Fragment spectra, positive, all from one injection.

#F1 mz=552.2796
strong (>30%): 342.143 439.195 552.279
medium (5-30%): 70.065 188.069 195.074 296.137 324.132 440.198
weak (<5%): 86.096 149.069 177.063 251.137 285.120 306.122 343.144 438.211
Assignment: Likely formula C27H39N5O6 ([M+Na]+, ion C27H39N5NaO6+). Eluted at 3.4 min.
Assigned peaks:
- 552.279 = C27H39N5NaO6+ precursor
- 439.195 = C21H28N4NaO5+
- 438.211 = C21H29N5NaO4+
- 342.143 = C16H21N3NaO4+
- 324.132 = C16H19N3NaO3+
- 296.137 = C15H19N3NaO2+
- 195.074 = C7H12N2NaO3+
- 188.069 = C9H11NNaO2+
- 70.065 = C4H8N+
Chance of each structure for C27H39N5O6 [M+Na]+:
- CCC(C)C(NC(=O)C1CCCN1C(=O)C(Cc1ccccc1)NC(=O)CNC(=O)C1CCCN1)C(=O)O (in silico), p=7%
- CCC(C)C(NC(=O)C1CCCN1C(=O)C(Cc1ccccc1)NC(=O)C1CCCN1C(=O)CN)C(=O)O, p=4%
- CC(C)CC(NC(=O)C1CCCN1C(=O)C(Cc1ccccc1)NC(=O)CNC(=O)C1CCCN1)C(=O)O (in silico), p=3%
- something else, p=86%

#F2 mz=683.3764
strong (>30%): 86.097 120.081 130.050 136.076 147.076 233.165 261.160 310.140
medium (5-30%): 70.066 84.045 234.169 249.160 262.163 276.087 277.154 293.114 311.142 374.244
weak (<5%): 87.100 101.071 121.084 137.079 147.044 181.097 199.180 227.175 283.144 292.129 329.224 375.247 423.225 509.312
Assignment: Likely formula C35H50N6O8 ([M+H]+, ion C35H51N6O8+). Eluted at 3.4 min.
Assigned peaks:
- 423.225 = C20H31N4O6+
- 374.244 = C21H32N3O3+
- 310.140 = C14H20N3O5+
- 277.154 = C15H21N2O3+
- 261.160 = C15H21N2O2+
- 249.160 = C14H21N2O2+
- 233.165 = C14H21N2O+
- 147.076 = C5H11N2O3+
- 136.076 = C8H10NO+
- 130.050 = C5H8NO3+
- 120.081 = C8H10N+
- 101.071 = C4H9N2O+
- 86.097 = C5H12N+
- 84.045 = C4H6NO+
- 70.066 = C4H8N+

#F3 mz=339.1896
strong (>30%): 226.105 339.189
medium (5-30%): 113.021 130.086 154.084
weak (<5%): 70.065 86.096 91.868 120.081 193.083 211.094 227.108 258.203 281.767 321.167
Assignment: Likely formula C15H28N2O5 ([M+Na]+, ion C15H28N2NaO5+). Eluted at 3.4 min.
Assigned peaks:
- 339.189 = C15H28N2NaO5+ precursor
- 226.105 = C9H17NNaO4+
- 211.094 = C9H16NaO4+
- 154.084 = C6H13NNaO2+
- 130.086 = C6H12NO2+
- 113.021 = C3H6NaO3+

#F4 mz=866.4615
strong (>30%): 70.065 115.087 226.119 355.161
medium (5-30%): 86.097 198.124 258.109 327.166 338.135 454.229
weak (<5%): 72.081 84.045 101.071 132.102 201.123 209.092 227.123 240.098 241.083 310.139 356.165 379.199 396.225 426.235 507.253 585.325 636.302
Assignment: Composition C39H64N9O13+; not identified further. Eluted at 3.5 min.
Assigned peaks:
- 355.161 = C15H23N4O6+
- 338.135 = C15H20N3O6+
- 226.119 = C10H16N3O3+
- 198.124 = C9H16N3O2+
- 115.087 = C5H11N2O+
- 86.097 = C5H12N+
- 72.081 = C4H10N+
- 70.065 = C4H8N+

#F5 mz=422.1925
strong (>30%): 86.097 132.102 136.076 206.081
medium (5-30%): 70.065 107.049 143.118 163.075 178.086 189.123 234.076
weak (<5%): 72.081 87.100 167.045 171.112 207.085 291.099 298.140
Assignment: Likely formula C20H27N3O7 ([M+H]+, ion C20H28N3O7+). Class: Polypeptides. Eluted at 3.5 min.
Assigned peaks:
- 234.076 = C12H12NO4+
- 206.081 = C11H12NO3+
- 189.123 = C8H17N2O3+
- 178.086 = C10H12NO2+
- 167.045 = C7H7N2O3+
- 163.075 = C10H11O2+
- 143.118 = C7H15N2O+
- 136.076 = C8H10NO+
- 132.102 = C6H14NO2+
- 107.049 = C7H7O+
- 86.097 = C5H12N+
- 70.065 = C4H8N+

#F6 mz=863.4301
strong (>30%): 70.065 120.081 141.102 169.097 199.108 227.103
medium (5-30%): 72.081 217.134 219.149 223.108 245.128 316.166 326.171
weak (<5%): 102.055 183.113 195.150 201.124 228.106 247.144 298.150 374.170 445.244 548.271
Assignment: Likely formula C43H58N8O11 ([M+H]+, ion C43H59N8O11+). Class: Polypeptides. Eluted at 3.6 min.
Assigned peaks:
- 548.271 = C26H38N5O8+
- 326.171 = C15H24N3O5+
- 316.166 = C17H22N3O3+
- 247.144 = C14H19N2O2+
- 245.128 = C14H17N2O2+
- 227.103 = C10H15N2O4+
- 223.108 = C11H15N2O3+
- 219.149 = C13H19N2O+
- 217.134 = C13H17N2O+
- 199.108 = C9H15N2O3+
- 169.097 = C8H13N2O2+
- 141.102 = C7H13N2O+
- 120.081 = C8H10N+
- 72.081 = C4H10N+
- 70.065 = C4H8N+

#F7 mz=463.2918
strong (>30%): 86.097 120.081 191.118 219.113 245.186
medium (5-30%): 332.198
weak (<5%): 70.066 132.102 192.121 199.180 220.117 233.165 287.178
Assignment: Likely formula C24H38N4O5 ([M+H]+, ion C24H39N4O5+). Class: Polypeptides. Eluted at 3.6 min.
Assigned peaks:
- 332.198 = C18H26N3O3+
- 245.186 = C12H25N2O3+
- 219.113 = C12H15N2O2+
- 191.118 = C11H15N2O+
- 120.081 = C8H10N+
- 86.097 = C5H12N+
- 70.066 = C4H8N+
Chance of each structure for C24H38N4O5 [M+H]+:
- CC(C)CC(NC(=O)C(CC(C)C)NC(=O)C(Cc1ccccc1)NC(=O)C(C)N)C(=O)O (in silico), p=14%
- CCC(C)C(NC(=O)C(CC(C)C)NC(=O)C(Cc1ccccc1)NC(=O)C(C)N)C(=O)O (in silico), p=4%
- something else, p=82%

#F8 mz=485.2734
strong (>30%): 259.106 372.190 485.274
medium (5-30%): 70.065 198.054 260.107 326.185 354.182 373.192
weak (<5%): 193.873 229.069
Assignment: Likely formula C24H38N4O5 ([M+Na]+, ion C24H38N4NaO5+). Eluted at 3.6 min.
Assigned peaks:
- 485.274 = C24H38N4NaO5+ precursor
- 372.190 = C18H27N3NaO4+
- 259.106 = C12H16N2NaO3+
- 229.069 = C9H10N4NaO2+
- 70.065 = C4H8N+
Chance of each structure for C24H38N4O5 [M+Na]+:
- CCC(C)C(NC(=O)C(Cc1ccccc1)NC(=O)C(C)N)C(=O)NC(CC(C)C)C(=O)O (in silico), p=6%
- CCC(C)C(NC(=O)C(NC(=O)C(Cc1ccccc1)NC(=O)C(C)N)C(C)CC)C(=O)O (in silico), p=4%
- something else, p=90%

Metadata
Source: Pseudomonas psychrophila
MS platform: Q Exactive
Preparation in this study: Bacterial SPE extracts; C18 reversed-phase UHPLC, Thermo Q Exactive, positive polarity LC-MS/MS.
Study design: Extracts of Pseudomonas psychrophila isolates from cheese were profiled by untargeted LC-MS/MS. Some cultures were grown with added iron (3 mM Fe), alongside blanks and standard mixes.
Sample metadata: method: C18 RP, positive, Q Exactive
Data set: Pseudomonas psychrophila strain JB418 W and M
